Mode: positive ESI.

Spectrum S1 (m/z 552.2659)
345.0820;136 231.0496;159(C9H11O7+) 145.0496;184(C6H9O4+)
137.1324;508(C10H17+) 127.0391;247(C6H7O3+) 105.0186;295
97.0287;174(C5H5O2+) 95.0858;150(C7H11+) 85.0289;201(C4H5O2+)
81.0704;1000(C6H9+)
Interpretation: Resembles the [M+NH4]+ spectrum of Linalyl beta-vicianoside (C=CC(C)(CCC=C(C)C)OC1OC(COC2OCC(O)C(O)C2O)C(O)C(O)C1O, m/z 466.2647); the precursor differs by +C3H2O3. That gives C24H38O13 ([M+NH4]+). The formula is firmer than the structure. Observed at 5.7 min.

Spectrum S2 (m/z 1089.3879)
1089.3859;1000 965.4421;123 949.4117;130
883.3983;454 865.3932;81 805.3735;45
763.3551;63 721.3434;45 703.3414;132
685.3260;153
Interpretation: No confident match or formula. Observed at 5.8 min.

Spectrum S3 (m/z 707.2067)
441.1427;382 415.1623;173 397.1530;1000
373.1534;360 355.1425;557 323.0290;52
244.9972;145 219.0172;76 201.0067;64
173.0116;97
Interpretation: Unknown. Observed at 6.1 min.

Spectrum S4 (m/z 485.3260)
485.3281;128(precursor) 439.3205;1000(C29H43O3+ (CH2O2 lost)) 421.3099;178(C29H41O2+ (CH2O2 + H2O lost))
393.3148;196(C28H41O+ (C2H4O4 lost)) 235.1329;158(C14H19O3+) 203.1793;547(C15H23+)
189.1634;185(C14H21+) 187.1479;129(C14H19+) 173.1323;145(C13H17+)
163.1481;119(C12H19+)
Interpretation: Composition C30H45O5+; not identified further. Estimated probability 1.00. Observed at 5.8 min.

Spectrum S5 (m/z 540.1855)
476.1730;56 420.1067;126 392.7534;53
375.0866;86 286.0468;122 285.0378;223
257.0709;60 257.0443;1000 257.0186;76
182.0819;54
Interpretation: No annotation. Observed at 5.8 min.

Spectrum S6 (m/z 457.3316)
457.3308;517(precursor) 411.3260;350(C28H43O2+ (CH2O2 lost)) 393.3155;245(C28H41O+ (CH2O2 + H2O lost))
203.1794;1000(C15H23+) 189.1636;313(C14H21+) 187.1481;242(C14H19+)
177.1639;212(C13H21+) 175.1480;182(C13H19+) 163.1479;310(C12H19+)
149.1323;222(C11H17+)
Interpretation: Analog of Maslinic acid (CC1(C)CCC2(C(=O)O)CCC3(C)C(=CCC4C5(C)CC(O)C(O)C(C)(C)C5CCC43C)C2C1); mass difference -16.0313, -CH4. That gives C29H44O4 ([M+H]+). The link is tentative. Observed at 5.8 min.

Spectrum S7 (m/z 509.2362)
509.2345;920(precursor) 491.2250;658(C24H36NaO9+ (H2O lost)) 465.2437;188
337.2736;264(C21H37O3+) 289.0530;1000(C9H14NaO9+) 287.0371;544(C9H12NaO9+)
275.1459;75(C11H24NaO6+) 261.1819;67(C15H26NaO2+) 245.0633;96(C8H14NaO7+)
243.0482;74(C8H12NaO7+)
Interpretation: C24H38NaO10+; most likely C24H38O10 as [M+Na]+. No structure assigned. Estimated probability 0.96. Observed at 5.9 min.

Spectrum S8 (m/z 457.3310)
457.3307;472(precursor) 411.3254;303(C28H43O2+ (CH2O2 lost)) 393.3147;191(C28H41O+ (CH2O2 + H2O lost))
203.1793;1000(C15H23+) 189.1636;335(C14H21+) 187.1480;206(C14H19+)
177.1636;215(C13H21+) 175.1480;198(C13H19+) 163.1480;265(C12H19+)
149.1324;203(C11H17+)
Interpretation: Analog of Maslinic acid (CC1(C)CCC2(C(=O)O)CCC3(C)C(=CCC4C5(C)CC(O)C(O)C(C)(C)C5CCC43C)C2C1); mass difference -16.0313, -CH4. Formula C29H44O4, [M+H]+. Treat the relationship as a lead only. Observed at 5.8 min.

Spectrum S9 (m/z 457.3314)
457.3300;535(precursor) 439.3209;198 411.3256;322(C28H43O2+ (CH2O2 lost))
393.3144;208(C28H41O+ (CH2O2 + H2O lost)) 203.1794;1000(C15H23+) 189.1637;410(C14H21+)
187.1481;212(C14H19+) 177.1636;161(C13H21+) 163.1481;239(C12H19+)
149.1325;220(C11H17+)
Interpretation: Level 3: related to the [M+H]+ ion of Maslinic acid, CC1(C)CCC2(C(=O)O)CCC3(C)C(=CCC4C5(C)CC(O)C(O)C(C)(C)C5CCC43C)C2C1, with -CH4 (-16.0313 Da). Likely C29H44O4, observed as [M+H]+. The scaffold is a hypothesis. Observed at 5.9 min.

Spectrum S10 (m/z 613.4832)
613.4822;1000(precursor) 595.4703;129(C39H63O4+ (H2O lost)) 337.2755;145(C21H37O3+)
335.2575;223(C21H35O3+) 261.2206;205(C18H29O+) 147.1164;112(C11H15+)
109.1015;112(C8H13+) 107.0855;108(C8H11+) 95.0858;192(C7H11+)
81.0705;199(C6H9+)
Interpretation: C39H65O5+; most likely C39H64O5 as [M+H]+. No structure assigned. Class: Glycerolipids. Estimated probability 0.92. Observed at 6.0 min.

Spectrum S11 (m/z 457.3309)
457.3308;519(precursor) 439.3204;167 411.3254;280(C28H43O2+ (CH2O2 lost))
393.3148;177(C28H41O+ (CH2O2 + H2O lost)) 203.1793;1000(C15H23+) 189.1636;319(C14H21+)
187.1480;183(C14H19+) 177.1637;180(C13H21+) 163.1480;244(C12H19+)
149.1325;202(C11H17+)
Interpretation: Level 3: related to the [M+H]+ ion of Maslinic acid, CC1(C)CCC2(C(=O)O)CCC3(C)C(=CCC4C5(C)CC(O)C(O)C(C)(C)C5CCC43C)C2C1, with -CH4 (-16.0313 Da). Ion C29H45O4+, neutral C29H44O4. The scaffold is a hypothesis. Observed at 5.8 min.

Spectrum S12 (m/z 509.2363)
509.2345;1000(precursor) 491.2253;424(C24H36NaO9+ (H2O lost)) 465.2458;194(C23H38NaO8+ (CO2 lost))
454.5383;32 337.2729;213 289.0526;719(C9H14NaO9+)
287.0368;385(C9H12NaO9+) 261.1820;52(C15H26NaO2+) 245.0626;85(C8H14NaO7+)
243.0470;40(C8H12NaO7+)
Interpretation: C24H38NaO10+; most likely C24H38O10 as [M+Na]+. No structure assigned. Estimated probability 0.94. Observed at 6.0 min.

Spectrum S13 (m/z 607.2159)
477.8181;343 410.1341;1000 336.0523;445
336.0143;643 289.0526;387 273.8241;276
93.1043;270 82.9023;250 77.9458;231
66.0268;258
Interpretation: Not annotated. Observed at 6.0 min.

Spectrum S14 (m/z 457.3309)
457.3308;530(precursor) 439.3203;161 411.3253;300(C28H43O2+ (CH2O2 lost))
393.3146;175(C28H41O+ (CH2O2 + H2O lost)) 203.1793;1000(C15H23+) 189.1636;309(C14H21+)
177.1637;177(C13H21+) 175.1482;174(C13H19+) 163.1480;248(C12H19+)
149.1324;169(C11H17+)
Interpretation: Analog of Maslinic acid (CC1(C)CCC2(C(=O)O)CCC3(C)C(=CCC4C5(C)CC(O)C(O)C(C)(C)C5CCC43C)C2C1); mass difference -16.0313, -CH4. So [M+H]+ of C29H44O4. Treat the relationship as a lead only. Observed at 5.9 min.

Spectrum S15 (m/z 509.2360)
509.2356;540(precursor) 491.2242;53(C24H36NaO9+ (H2O lost)) 465.2462;96(C23H38NaO8+ (CO2 lost))
337.2756;45(C21H37O3+) 289.0528;1000(C9H14NaO9+) 287.0376;132(C9H12NaO9+)
245.0627;86(C8H14NaO7+)
Interpretation: C24H38NaO10+; most likely C24H38O10 as [M+Na]+. No structure assigned. Estimated probability 0.99. Observed at 5.9 min.

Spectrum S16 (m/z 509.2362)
509.2350;518(precursor) 491.2244;76(C24H36NaO9+ (H2O lost)) 465.2480;104(C23H38NaO8+ (CO2 lost))
337.2722;108 289.0527;1000(C9H14NaO9+) 287.0388;98
245.0633;98(C8H14NaO7+)
Interpretation: C24H38NaO10+; most likely C24H38O10 as [M+Na]+. No structure assigned. Estimated probability 0.98. Observed at 5.9 min.

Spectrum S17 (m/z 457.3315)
457.3304;461(precursor) 439.3206;198 411.3253;282(C28H43O2+ (CH2O2 lost))
393.3148;193(C28H41O+ (CH2O2 + H2O lost)) 203.1793;1000(C15H23+) 189.1640;366(C14H21+)
187.1478;287(C14H19+) 177.1638;198(C13H21+) 163.1480;231(C12H19+)
149.1323;211(C11H17+)
Interpretation: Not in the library, but it fragments like Maslinic acid (CC1(C)CCC2(C(=O)O)CCC3(C)C(=CCC4C5(C)CC(O)C(O)C(C)(C)C5CCC43C)C2C1) offset by -16.0313 = -CH4. So [M+H]+ of C29H44O4. Treat the relationship as a lead only. Observed at 5.9 min.

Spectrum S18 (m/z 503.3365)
457.3306;587(C29H45O4+ (CH2O2 lost)) 439.3201;366(C29H43O3+ (CH2O2 + H2O lost)) 411.3249;212(C28H43O2+ (C2H4O4 lost))
393.3150;191(C28H41O+) 249.1848;118(C16H25O2+) 203.1793;1000(C15H23+)
191.1435;122(C13H19O+) 189.1274;124(C13H17O+) 177.1640;116(C13H21+)
173.1323;159(C13H17+)
Interpretation: Composition C30H47O6+; not identified further. Possibly formed in the source. Estimated probability 1.00. Observed at 6.0 min.

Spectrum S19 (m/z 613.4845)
613.4825;1000(precursor) 595.4706;105(C39H63O4+ (H2O lost)) 337.2721;115
335.2578;167(C21H35O3+) 261.2210;169(C18H29O+) 259.2056;119(C18H27O+)
135.1169;108(C10H15+) 109.1017;90(C8H13+) 95.0858;183(C7H11+)
81.0705;98(C6H9+)
Interpretation: C39H65O5+; most likely C39H64O5 as [M+H]+. No structure assigned. Class: Glycerolipids. Estimated probability 0.93. Observed at 6.0 min.

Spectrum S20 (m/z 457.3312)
457.3301;614(precursor) 439.3207;181 411.3259;277(C28H43O2+ (CH2O2 lost))
393.3148;233(C28H41O+ (CH2O2 + H2O lost)) 203.1794;1000(C15H23+) 189.1638;345(C14H21+)
187.1482;219(C14H19+) 177.1639;243(C13H21+) 163.1481;216(C12H19+)
95.0860;174(C7H11+)
Interpretation: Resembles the [M+H]+ spectrum of Maslinic acid (CC1(C)CCC2(C(=O)O)CCC3(C)C(=CCC4C5(C)CC(O)C(O)C(C)(C)C5CCC43C)C2C1, m/z 473.3625); the precursor differs by -CH4. Ion C29H45O4+, neutral C29H44O4. The scaffold is a hypothesis. Observed at 5.9 min.

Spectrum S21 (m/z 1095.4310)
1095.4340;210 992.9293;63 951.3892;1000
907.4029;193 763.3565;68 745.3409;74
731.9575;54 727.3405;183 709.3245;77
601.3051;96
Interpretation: No annotation. Observed at 6.0 min.

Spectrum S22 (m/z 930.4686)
457.3308;1000(C29H45O4+) 439.3206;548(C29H43O3+) 421.3097;188(C29H41O2+)
411.3256;347(C28H43O2+) 395.3309;142(C28H43O+) 393.3146;282(C28H41O+)
203.1793;383(C15H23+) 127.0391;242(C6H7O3+) 105.0185;125(C3H5O4+)
85.0289;127(C4H5O2+)
Interpretation: C45H72NO19+; most likely C45H68O19 as [M+NH4]+. No structure assigned. Estimated probability 0.99. Observed at 5.8 min.
Structure candidates for C45H68O19 [M+NH4]+, most likely first: 3-(6'-O-Malonyl)-Glu-28-Glu Medicagenic acid (NMR), CC1(C)CCC2(C(=O)OC3OC(CO)C(O)C(O)C3O)CCC3(C)C(=CCC4C5(C)CC(O)C(OC6OC(COC(=O)CC(=O)O)C(O)C(O)C6O)C(C)(C(=O)O)C5CCC43C)C2C1 25%; none of these 75%

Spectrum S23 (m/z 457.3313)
457.3310;476(precursor) 439.3202;164 411.3260;280(C28H43O2+ (CH2O2 lost))
393.3151;177(C28H41O+ (CH2O2 + H2O lost)) 203.1794;1000(C15H23+) 189.1637;302(C14H21+)
187.1480;197(C14H19+) 177.1637;182(C13H21+) 163.1480;257(C12H19+)
149.1325;171(C11H17+)
Interpretation: Level 3: related to the [M+H]+ ion of Maslinic acid, CC1(C)CCC2(C(=O)O)CCC3(C)C(=CCC4C5(C)CC(O)C(O)C(C)(C)C5CCC43C)C2C1, with -CH4 (-16.0313 Da). So [M+H]+ of C29H44O4. The link is tentative. Co-elutes with S22, which gives this ion as a fragment: possibly formed in the source. Observed at 5.8 min.

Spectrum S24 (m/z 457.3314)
457.3297;695(precursor) 411.3251;309(C28H43O2+ (CH2O2 lost)) 393.3158;202(C28H41O+ (CH2O2 + H2O lost))
203.1794;1000(C15H23+) 189.1634;355(C14H21+) 187.1479;216(C14H19+)
177.1634;204(C13H21+) 163.1481;221(C12H19+) 149.1322;151(C11H17+)
95.0861;177(C7H11+)
Interpretation: Composition C29H45O4+; not identified further. Class: Prenol lipids. Possibly formed in the source. Estimated probability 1.00. Observed at 5.9 min.

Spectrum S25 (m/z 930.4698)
457.3311;1000(C29H45O4+) 439.3218;636(C29H43O3+) 421.3094;198(C29H41O2+)
411.3252;454(C28H43O2+) 395.3313;158(C28H43O+) 393.3147;308(C28H41O+)
203.1794;581(C15H23+) 191.1429;112(C13H19O+) 189.1641;124(C14H21+)
187.1480;118(C14H19+)
Interpretation: C45H72NO19+; most likely C45H68O19 as [M+NH4]+. No structure assigned. Estimated probability 0.98. Observed at 5.9 min.
Structure candidates for C45H68O19 [M+NH4]+, most likely first: 3-(6'-O-Malonyl)-Glu-28-Glu Medicagenic acid (NMR), CC1(C)CCC2(C(=O)OC3OC(CO)C(O)C(O)C3O)CCC3(C)C(=CCC4C5(C)CC(O)C(OC6OC(COC(=O)CC(=O)O)C(O)C(O)C6O)C(C)(C(=O)O)C5CCC43C)C2C1 25%; none of these 75%

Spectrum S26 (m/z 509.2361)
509.2354;1000(precursor) 491.2237;337(C24H36NaO9+ (H2O lost)) 465.2471;134(C23H38NaO8+ (CO2 lost))
447.2379;25(C23H36NaO7+ (CH2O3 lost)) 337.2741;123(C21H37O3+) 289.0526;606(C9H14NaO9+)
287.0373;236(C9H12NaO9+) 245.0628;54(C8H14NaO7+) 243.0465;51(C8H12NaO7+)
Interpretation: C24H38NaO10+; most likely C24H38O10 as [M+Na]+. No structure assigned. Estimated probability 0.95. Observed at 5.9 min.

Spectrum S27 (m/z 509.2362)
509.2350;470(precursor) 491.2244;51(C24H36NaO9+ (H2O lost)) 465.2463;95(C23H38NaO8+ (CO2 lost))
289.0527;1000(C9H14NaO9+) 287.0370;125(C9H12NaO9+) 245.0625;87(C8H14NaO7+)
Interpretation: C24H38NaO10+; most likely C24H38O10 as [M+Na]+. No structure assigned. Estimated probability 0.99. Observed at 5.9 min.

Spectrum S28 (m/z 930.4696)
457.3314;1000(C29H45O4+) 439.3191;707(C29H43O3+) 421.3103;182(C29H41O2+)
411.3247;543(C28H43O2+) 395.3298;216(C28H43O+) 393.3148;385(C28H41O+)
203.1794;620(C15H23+) 187.1478;156(C14H19+) 173.1326;124(C13H17+)
127.0386;123(C6H7O3+)
Interpretation: C45H72NO19+; most likely C45H68O19 as [M+NH4]+. No structure assigned. Estimated probability 0.97. Observed at 5.9 min.
Structure candidates for C45H68O19 [M+NH4]+, most likely first: 3-(6'-O-Malonyl)-Glu-28-Glu Medicagenic acid (NMR), CC1(C)CCC2(C(=O)OC3OC(CO)C(O)C(O)C3O)CCC3(C)C(=CCC4C5(C)CC(O)C(OC6OC(COC(=O)CC(=O)O)C(O)C(O)C6O)C(C)(C(=O)O)C5CCC43C)C2C1 25%; none of these 75%

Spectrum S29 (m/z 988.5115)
457.3304;316(C29H45O4+) 439.3207;251(C29H43O3+) 307.1018;427(C12H19O9+)
289.0917;329(C12H17O8+) 205.0708;435(C8H13O6+) 163.0599;864(C6H11O5+)
145.0495;912(C6H9O4+) 127.0390;1000(C6H7O3+) 103.0393;561(C4H7O3+)
85.0289;559(C4H5O2+)
Interpretation: C48H78NO20+; most likely C48H74O20 as [M+NH4]+. No structure assigned. Estimated probability 0.98. Observed at 5.8 min.

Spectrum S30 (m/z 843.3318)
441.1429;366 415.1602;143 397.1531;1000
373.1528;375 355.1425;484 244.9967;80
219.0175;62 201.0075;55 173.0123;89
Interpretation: Unknown. Observed at 6.1 min.

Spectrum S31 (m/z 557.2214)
557.2181;614(precursor) 460.1033;159 421.0952;1000(C14H22NaO13+)
419.0793;387(C14H20NaO13+) 377.1073;193 375.0896;521(C13H20NaO11+)
345.0182;160 313.2727;467 308.1086;172
124.1199;184
Interpretation: C24H38NaO13+; most likely C24H38O13 as [M+Na]+. No structure assigned. Class: Fatty Acyls. Another ion of the same compound would help confirm this. Estimated probability 0.93. Observed at 5.7 min.

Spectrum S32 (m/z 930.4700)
457.3301;1000(C29H45O4+) 439.3209;718(C29H43O3+) 421.3111;294(C29H41O2+)
411.3257;358(C28H43O2+) 395.3307;185(C28H43O+) 393.3152;318(C28H41O+)
203.1792;275(C15H23+) 127.0389;302(C6H7O3+) 105.0185;254(C3H5O4+)
85.0289;189(C4H5O2+)
Interpretation: C45H72NO19+; most likely C45H68O19 as [M+NH4]+. No structure assigned. Estimated probability 0.97. Observed at 5.8 min.
Structure candidates for C45H68O19 [M+NH4]+, most likely first: 3-(6'-O-Malonyl)-Glu-28-Glu Medicagenic acid (NMR), CC1(C)CCC2(C(=O)OC3OC(CO)C(O)C(O)C3O)CCC3(C)C(=CCC4C5(C)CC(O)C(OC6OC(COC(=O)CC(=O)O)C(O)C(O)C6O)C(C)(C(=O)O)C5CCC43C)C2C1 25%; none of these 75%

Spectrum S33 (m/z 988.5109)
457.3309;511(C29H45O4+) 439.3209;382(C29H43O3+) 411.3253;215(C28H43O2+)
307.1022;273(C12H19O9+) 203.1793;279(C15H23+) 163.0600;903(C6H11O5+)
145.0494;1000(C6H9O4+) 127.0390;832(C6H7O3+) 103.0393;530(C4H7O3+)
85.0289;453(C4H5O2+)
Interpretation: C48H78NO20+; most likely C48H74O20 as [M+NH4]+. No structure assigned. Estimated probability 0.98. Observed at 5.8 min.

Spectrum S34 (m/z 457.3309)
457.3307;453(precursor) 411.3253;320(C28H43O2+ (CH2O2 lost)) 393.3148;209(C28H41O+ (CH2O2 + H2O lost))
203.1793;1000(C15H23+) 189.1636;307(C14H21+) 187.1479;187(C14H19+)
177.1636;204(C13H21+) 175.1480;184(C13H19+) 163.1478;250(C12H19+)
149.1324;201(C11H17+)
Interpretation: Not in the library, but it fragments like Maslinic acid (CC1(C)CCC2(C(=O)O)CCC3(C)C(=CCC4C5(C)CC(O)C(O)C(C)(C)C5CCC43C)C2C1) offset by -16.0313 = -CH4. Ion C29H45O4+, neutral C29H44O4. Treat the relationship as a lead only. Observed at 6.0 min.

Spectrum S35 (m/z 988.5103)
457.3306;530(C29H45O4+) 439.3203;342(C29H43O3+) 411.3253;212(C28H43O2+)
307.1021;252(C12H19O9+) 203.1793;290(C15H23+) 163.0600;935(C6H11O5+)
145.0494;1000(C6H9O4+) 127.0390;860(C6H7O3+) 103.0393;533(C4H7O3+)
85.0289;459(C4H5O2+)
Interpretation: C48H78NO20+; most likely C48H74O20 as [M+NH4]+. No structure assigned. Estimated probability 0.98. Observed at 5.8 min.

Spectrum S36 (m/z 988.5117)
307.1021;486(C12H19O9+) 289.0919;417(C12H17O8+) 205.0707;670(C8H13O6+)
163.0602;536(C6H11O5+) 145.0495;740(C6H9O4+) 127.0390;1000(C6H7O3+)
109.0287;140(C6H5O2+) 103.0392;525(C4H7O3+) 97.0287;151(C5H5O2+)
85.0289;565(C4H5O2+)
Interpretation: C48H78NO20+; most likely C48H74O20 as [M+NH4]+. No structure assigned. Estimated probability 0.96. Observed at 5.8 min.

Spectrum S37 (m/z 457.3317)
457.3318;508(precursor) 411.3249;297(C28H43O2+ (CH2O2 lost)) 393.3138;226(C28H41O+ (CH2O2 + H2O lost))
203.1795;1000(C15H23+) 191.1432;194(C13H19O+) 189.1639;299(C14H21+)
189.1274;180(C13H17O+) 187.1481;220(C14H19+) 163.1483;272(C12H19+)
149.1325;207(C11H17+)
Interpretation: Level 3: related to the [M+H]+ ion of Maslinic acid, CC1(C)CCC2(C(=O)O)CCC3(C)C(=CCC4C5(C)CC(O)C(O)C(C)(C)C5CCC43C)C2C1, with -CH4 (-16.0313 Da). That gives C29H44O4 ([M+H]+). The formula is firmer than the structure. Possibly an in-source product of S32. Observed at 5.8 min.

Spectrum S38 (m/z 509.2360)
509.2349;743(precursor) 491.2248;917(C24H36NaO9+ (H2O lost)) 465.2462;103(C23H38NaO8+ (CO2 lost))
447.2341;83(C23H36NaO7+ (CH2O3 lost)) 337.2730;214 289.0855;52
289.0527;1000(C9H14NaO9+) 287.0368;756(C9H12NaO9+) 245.0631;103(C8H14NaO7+)
243.0476;95(C8H12NaO7+)
Interpretation: C24H38NaO10+; most likely C24H38O10 as [M+Na]+. No structure assigned. Estimated probability 0.97. Observed at 5.9 min.

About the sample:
Source: Symphyotrichum dumosum
Instrument: Orbitrap Fusion
Setting: botanical garden, adult live plants
Material: stem
Title: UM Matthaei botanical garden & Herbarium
